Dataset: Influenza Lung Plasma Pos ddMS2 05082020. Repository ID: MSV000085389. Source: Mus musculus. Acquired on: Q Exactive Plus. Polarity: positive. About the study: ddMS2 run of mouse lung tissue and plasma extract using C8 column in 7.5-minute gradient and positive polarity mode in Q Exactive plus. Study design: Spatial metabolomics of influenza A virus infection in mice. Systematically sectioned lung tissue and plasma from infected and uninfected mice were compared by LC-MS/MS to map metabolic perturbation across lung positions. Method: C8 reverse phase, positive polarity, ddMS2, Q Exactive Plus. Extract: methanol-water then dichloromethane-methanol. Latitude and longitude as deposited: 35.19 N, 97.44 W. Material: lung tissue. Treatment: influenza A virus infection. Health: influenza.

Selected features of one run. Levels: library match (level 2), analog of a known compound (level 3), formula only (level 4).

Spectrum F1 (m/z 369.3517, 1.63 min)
69.0707 [18.2] = C5H9+, 81.0707 [41.3] = C6H9+, 93.0706 [17.9] = C7H9+, 95.0863 [40.5] = C7H11+, 105.0706 [20.6] = C8H9+, 109.1019 [36.1] = C8H13+
135.1174 [27.6] = C10H15+, 147.1173 [47.7] = C11H15+, 161.1330 [36.1] = C12H17+, 369.3525 [100.0] = C27H45+ precursor
Annotation: Ion formula C27H45+; adduct and structure open. Likely class: Steroids and steroid derivatives.

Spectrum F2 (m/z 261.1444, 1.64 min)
84.0452 [60.9] = C4H6NO+ (loss of C7H15NO4), 84.9608 [11.3], 86.0972 [100.0] = C5H12N+ (loss of C6H9NO5), 130.0503 [16.4] = C5H8NO3+ (loss of C6H13NO2), 132.1024 [74.1] = C6H14NO2+ (loss of C5H7NO3), 142.0509 [7.0] = C6H8NO3+ (loss of C5H13NO2)
198.1139 [14.7] = C10H16NO3+ (loss of CH5NO2), 237.9088 [21.4], 244.1194 [11.5] = C11H18NO5+ (loss of NH3), 261.1478 [20.7] = C11H21N2O5+ precursor
Annotation: C11H20N2O5, seen as [M+H]+. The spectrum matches gamma-Glutamylleucine, CC(C)CC(N=C(O)CCC(N)C(=O)O)C(=O)O (MSI level 2). No standard was run, so an isomer is possible. Compound class: Organic acids and derivatives > Carboxylic acids and derivatives.

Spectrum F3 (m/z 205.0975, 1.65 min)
55.9353 [6.6], 118.0657 [33.1] = C8H8N+ (loss of C3H5NO2), 128.9515 [7.7], 132.0812 [9.3] = C9H10N+ (loss of C2H3NO2), 142.0782 [10.0], 144.0814 [15.9] = C10H10N+ (loss of CH3NO2)
146.0606 [81.4] = C9H8NO+ (loss of C2H5NO), 159.0925 [9.3] = C10H11N2+ (loss of CH2O2), 163.9408 [6.7], 188.0714 [100.0] = C11H10NO2+ (loss of NH3)
Annotation: Formula C11H12N2O2, ion [M+H]+. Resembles Tryptophan (NC(Cc1c[nH]c2ccccc12)C(=O)O) but not peak for peak; possibly an isomer. Could also be O=C(O)CNCc1c[nH]c2ccccc12. Belongs to Indoles and derivatives.

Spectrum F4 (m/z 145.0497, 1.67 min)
71.0500 [31.0] = C4H7O+ (loss of C2H2O3), 81.0343 [10.0] = C5H5O+ (loss of CH2O2 + H2O), 84.9605 [10.2], 85.0292 [7.0] = C4H5O2+ (loss of C2H4O2), 97.0084 [10.7], 99.0448 [100.0] = C5H7O2+ (loss of CH2O2)
121.9668 [14.4], 122.0199 [95.9], 127.0395 [21.2] = C6H7O3+ (loss of H2O), 145.0502 [16.1] = C6H9O4+ precursor
Annotation: Ion formula C6H9O4+; adduct and structure open.

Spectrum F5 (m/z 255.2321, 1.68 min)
55.0552 [79.1] = C4H7+, 57.0708 [82.1] = C4H9+ (loss of C12H22O2), 69.0708 [100.0] = C5H9+ (loss of C11H22O2), 71.0863 [43.3] = C5H11+ (loss of C11H20O2), 81.0707 [63.1] = C6H9+ (loss of C10H22O2), 83.0864 [75.4] = C6H11+ (loss of C10H20O2)
95.0863 [56.0] = C7H11+ (loss of C9H20O2), 97.1018 [47.2] = C7H13+ (loss of C9H18O2), 107.0863 [40.8] = C8H11+ (loss of C8H20O2), 219.2115 [55.5] = C16H27+ (loss of 2 H2O)
Annotation: Ion formula C16H31O2+; adduct and structure open. Likely class: Fatty Acyls.

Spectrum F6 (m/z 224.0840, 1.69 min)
67.0551 [7.8] = C5H7+ (loss of C7H8ClNO), 125.0158 [100.0] = C7H6Cl+ (loss of C5H9NO), 151.0316 [5.3] = C9H8Cl+ (loss of C3H7NO), 155.9753 [7.3], 163.0315 [8.9] = C10H8Cl+ (loss of C2H7NO), 179.0628 [33.9] = C11H12Cl+ (loss of CH3NO)
189.0473 [7.3] = C12H10Cl+ (loss of H2O + NH3), 200.9730 [6.7], 207.0578 [70.3] = C12H12ClO+ (loss of NH3), 224.0844 [25.1] = C12H15ClNO+ precursor
Annotation: Ion formula C12H15ClNO+; adduct and structure open. Likely class: Benzene and substituted derivatives.

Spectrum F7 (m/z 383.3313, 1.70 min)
81.0707 [39.7] = C6H9+, 83.0863 [8.8] = C6H11+, 93.0706 [10.6] = C7H9+, 95.0863 [21.3] = C7H11+, 105.0705 [8.1] = C8H9+, 107.0860 [10.0] = C8H11+
109.1015 [7.7] = C8H13+, 119.0860 [6.8] = C9H11+, 147.1173 [7.5] = C11H15+, 383.3312 [100.0] = C27H43O+ precursor
Annotation: Ion formula C27H43O+; adduct and structure open. Likely class: Steroids and steroid derivatives.

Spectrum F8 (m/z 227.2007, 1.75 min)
55.0552 [57.1] = C4H7+ (loss of C10H20O2), 67.0551 [54.2] = C5H7+ (loss of C9H20O2), 69.0707 [100.0] = C5H9+ (loss of C9H18O2), 81.0706 [57.7] = C6H9+ (loss of C8H18O2), 83.0863 [64.0] = C6H11+ (loss of C8H16O2), 95.0861 [55.2] = C7H11+ (loss of C7H16O2)
113.9644 [53.5], 127.0130 [47.1], 210.0581 [49.1], 227.2007 [47.8] = C14H27O2+ precursor
Annotation: Ion formula C14H27O2+; adduct and structure open.

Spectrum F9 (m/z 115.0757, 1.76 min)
55.0552 [7.6] = C4H7+ (loss of C2H4O2), 59.0501 [10.3] = C3H7O+ (loss of C3H4O), 69.0707 [100.0] = C5H9+ (loss of CH2O2), 70.0660 [6.5], 72.9379 [7.0], 73.0656 [16.5] = C4H9O+ (loss of C2H2O)
79.0550 [11.6] = C6H7+ (loss of 2 H2O), 87.0448 [17.6] = C4H7O2+ (loss of C2H4), 97.0655 [40.4] = C6H9O+ (loss of H2O), 115.0768 [10.0] = C6H11O2+ precursor
Annotation: C6H11O2+; most likely C6H10O2 as [M+H]+. No structure assigned. Likely class: Lactones.

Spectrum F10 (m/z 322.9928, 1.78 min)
67.0188 [12.3] = C4H3O+, 81.0343 [24.3] = C5H5O+, 98.9850 [37.8] = H4O4P+, 109.0291 [86.7] = C6H5O2+, 127.0395 [100.0] = C6H7O3+ (loss of H6O8P2), 196.9532 [25.5]
207.0060 [57.7], 214.9639 [22.7], 294.9295 [11.5], 322.9926 [21.5] = C6H13O11P2+ precursor
Annotation: Ion formula C6H13O11P2+; adduct and structure open. Likely class: Organooxygen compounds.
Ranked candidates for C6H14O12P2 [M+H-H2O]+: Fosfructose, O=P(O)(O)OCC1OC(O)(COP(=O)(O)O)C(O)C1O 0.30; 1,6-di-O-phosphono-fructose, O=C(COP(=O)(O)O)C(O)C(O)C(O)COP(=O)(O)O 0.07; other 0.63

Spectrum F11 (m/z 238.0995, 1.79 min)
125.0158 [100.0] = C7H6Cl+ chlorobenzyl, 152.0264 [7.9] = C8H7ClN+ (loss of C5H10O), 163.0316 [15.7] = C10H8Cl+ (loss of C3H9NO), 179.0628 [31.1] = C11H12Cl+ (loss of C2H5NO), 189.0468 [6.5] = C12H10Cl+ (loss of CH7NO), 193.0421 [10.3]
207.0578 [31.4] = C12H12ClO+ (loss of CH5N), 220.0894 [35.7] = C13H15ClN+ (loss of H2O), 221.0371 [7.1], 238.1000 [87.4] = C13H17ClNO+ precursor
Annotation: Ketamine, C13H16ClNO, [M+H]+, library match (level 2). SMILES CNC1(c2ccccc2Cl)CCCCC1=O. (Benzene and substituted derivatives)

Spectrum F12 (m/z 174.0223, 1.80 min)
58.9959 [4.8] = C2H3S+ (loss of C4H5NO3), 86.0067 [100.0] = C3H4NS+ (loss of C3H4O3), 86.9907 [1.7], 105.0014 [1.9], 128.0170 [58.5] = C5H6NOS+ (loss of CH2O2), 132.0119 [32.2] = C4H6NO2S+ (loss of C2H2O)
146.0605 [1.2], 174.0226 [39.0] = C6H8NO3S+ precursor
Annotation: C6H8NO3S+; most likely C6H7NO3S as [M+H]+. No structure assigned.
Ranked candidates for C6H7NO3S [M+H]+: CC(=O)C1=NC(C(=O)O)CS1 (in silico) 0.21; 7-oxo-4-thia-1-azabicyclo[3.2.0]heptane-2-carboxylic acid, O=C(O)C1CSC2CC(=O)N21 0.07; other 0.72

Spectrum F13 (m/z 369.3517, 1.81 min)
81.0707 [39.9] = C6H9+, 93.0706 [19.0] = C7H9+, 95.0863 [37.2] = C7H11+, 105.0706 [19.8] = C8H9+, 109.1019 [34.6] = C8H13+, 133.1017 [18.0] = C10H13+
135.1174 [27.4] = C10H15+, 147.1173 [47.1] = C11H15+, 161.1331 [33.3] = C12H17+, 369.3525 [100.0] = C27H45+ precursor
Annotation: Ion formula C27H45+; adduct and structure open. Likely class: Steroids and steroid derivatives.

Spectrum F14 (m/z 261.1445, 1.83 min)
84.0452 [65.5] = C4H6NO+ (loss of C7H15NO4), 84.9606 [8.6], 86.0972 [100.0] = C5H12N+ (loss of C6H9NO5), 130.0505 [17.4] = C5H8NO3+ (loss of C6H13NO2), 132.1025 [69.3] = C6H14NO2+ (loss of C5H7NO3), 142.0502 [5.0] = C6H8NO3+ (loss of C5H13NO2)
198.1132 [16.9] = C10H16NO3+ (loss of CH5NO2), 237.9092 [21.6], 244.1191 [13.7] = C11H18NO5+ (loss of NH3), 261.1473 [17.4] = C11H21N2O5+ precursor
Annotation: Level 2: gamma-Glutamylleucine | C11H20N2O5 | [M+H]+ | CC(C)CC(N=C(O)CCC(N)C(=O)O)C(=O)O Regioisomers cannot be ruled out by MS2. Belongs to Organic acids and derivatives > Carboxylic acids and derivatives.

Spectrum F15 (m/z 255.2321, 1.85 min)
55.0552 [69.7] = C4H7+, 57.0708 [82.1] = C4H9+ (loss of C12H22O2), 67.0551 [40.7] = C5H7+ (loss of C11H24O2), 69.0707 [100.0] = C5H9+ (loss of C11H22O2), 71.0864 [41.2] = C5H11+ (loss of C11H20O2), 81.0707 [64.2] = C6H9+ (loss of C10H22O2)
83.0862 [72.6] = C6H11+ (loss of C10H20O2), 95.0863 [64.2] = C7H11+ (loss of C9H20O2), 97.1019 [49.9] = C7H13+ (loss of C9H18O2), 219.2115 [58.4] = C16H27+ (loss of 2 H2O)
Annotation: Ion formula C16H31O2+; adduct and structure open. Likely class: Fatty Acyls.

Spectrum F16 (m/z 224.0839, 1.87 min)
67.0551 [8.4] = C5H7+ (loss of C7H8ClNO), 125.0158 [100.0] = C7H6Cl+ (loss of C5H9NO), 155.9751 [6.2], 163.0314 [8.5] = C10H8Cl+ (loss of C2H7NO), 179.0627 [36.0] = C11H12Cl+ (loss of CH3NO), 189.0471 [6.2] = C12H10Cl+ (loss of H2O + NH3)
200.9729 [7.6], 206.0736 [5.9] = C12H13ClN+ (loss of H2O), 207.0578 [68.9] = C12H12ClO+ (loss of NH3), 224.0843 [24.2] = C12H15ClNO+ precursor
Annotation: Ion formula C12H15ClNO+; adduct and structure open. Likely class: Benzene and substituted derivatives.

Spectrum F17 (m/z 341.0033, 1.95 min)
57.0707 [10.2] = C4H9+, 81.0343 [50.8] = C5H5O+, 98.9849 [97.7] = H4O4P+, 109.0291 [100.0] = C6H5O2+, 127.0395 [62.5] = C6H7O3+, 207.0061 [34.6]
225.0167 [22.1], 243.0268 [26.5] = C6H12O8P+ (loss of H3PO4), 304.9832 [9.3] = C6H11O10P2+ (loss of 2 H2O), 322.9933 [48.8] = C6H13O11P2+ (loss of H2O)
Annotation: C6H15O12P2+; most likely C6H14O12P2 as [M+H]+. No structure assigned. Likely class: Organooxygen compounds.
Ranked candidates for C6H14O12P2 [M+H]+: 1,6-di-O-phosphono-fructose, O=C(COP(=O)(O)O)C(O)C(O)C(O)COP(=O)(O)O 0.16; Fosfructose, O=P(O)(O)OCC1OC(O)(COP(=O)(O)O)C(O)C1O 0.14; 1D-Myo-inositol 1,3-bisphosphate, O=P(O)(O)OC1C(O)C(O)C(O)C(OP(=O)(O)O)C1O 0.09; Glucose-1,6-diphosphate, O=P(O)(O)OCC1OC(OP(=O)(O)O)C(O)C(O)C1O 0.07; O=P(O)(O)OCC1OC(O)C(OP(=O)(O)O)C(O)C1O (in silico) 0.04; other 0.50

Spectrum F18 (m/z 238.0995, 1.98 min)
67.0551 [7.3] = C5H7+ (loss of C8H10ClNO), 125.0158 [100.0] = C7H6Cl+ chlorobenzyl, 152.0263 [8.5] = C8H7ClN+ (loss of C5H10O), 163.0313 [15.8] = C10H8Cl+ (loss of C3H9NO), 179.0627 [31.6] = C11H12Cl+ (loss of C2H5NO), 193.0420 [21.9]
207.0577 [29.0] = C12H12ClO+ (loss of CH5N), 220.0893 [34.6] = C13H15ClN+ (loss of H2O), 221.0370 [15.3], 238.0998 [87.5] = C13H17ClNO+ precursor
Annotation: [M+H]+ of Ketamine (C13H16ClNO); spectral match. N(C)C1(c2ccccc2Cl)CCCCC1=O. Class: Benzene and substituted derivatives.

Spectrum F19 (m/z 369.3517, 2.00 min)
67.0551 [19.6] = C5H7+, 81.0707 [40.4] = C6H9+, 93.0706 [18.1] = C7H9+, 95.0862 [38.4] = C7H11+, 105.0705 [21.1] = C8H9+, 109.1018 [33.3] = C8H13+
135.1172 [26.1] = C10H15+, 147.1173 [44.8] = C11H15+, 161.1329 [35.2] = C12H17+, 369.3521 [100.0] = C27H45+ precursor
Annotation: Ion formula C27H45+; adduct and structure open. Likely class: Steroids and steroid derivatives.

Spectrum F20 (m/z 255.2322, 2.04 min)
55.0552 [65.9] = C4H7+, 57.0708 [73.7] = C4H9+ (loss of C12H22O2), 67.0551 [37.4] = C5H7+ (loss of C11H24O2), 69.0707 [100.0] = C5H9+ (loss of C11H22O2), 71.0864 [36.7] = C5H11+ (loss of C11H20O2), 81.0708 [62.9] = C6H9+ (loss of C10H22O2)
83.0863 [63.3] = C6H11+ (loss of C10H20O2), 95.0862 [50.1] = C7H11+ (loss of C9H20O2), 97.1018 [46.5] = C7H13+ (loss of C9H18O2), 219.2110 [47.6] = C16H27+ (loss of 2 H2O)
Annotation: Ion formula C16H31O2+; adduct and structure open. Likely class: Fatty Acyls.
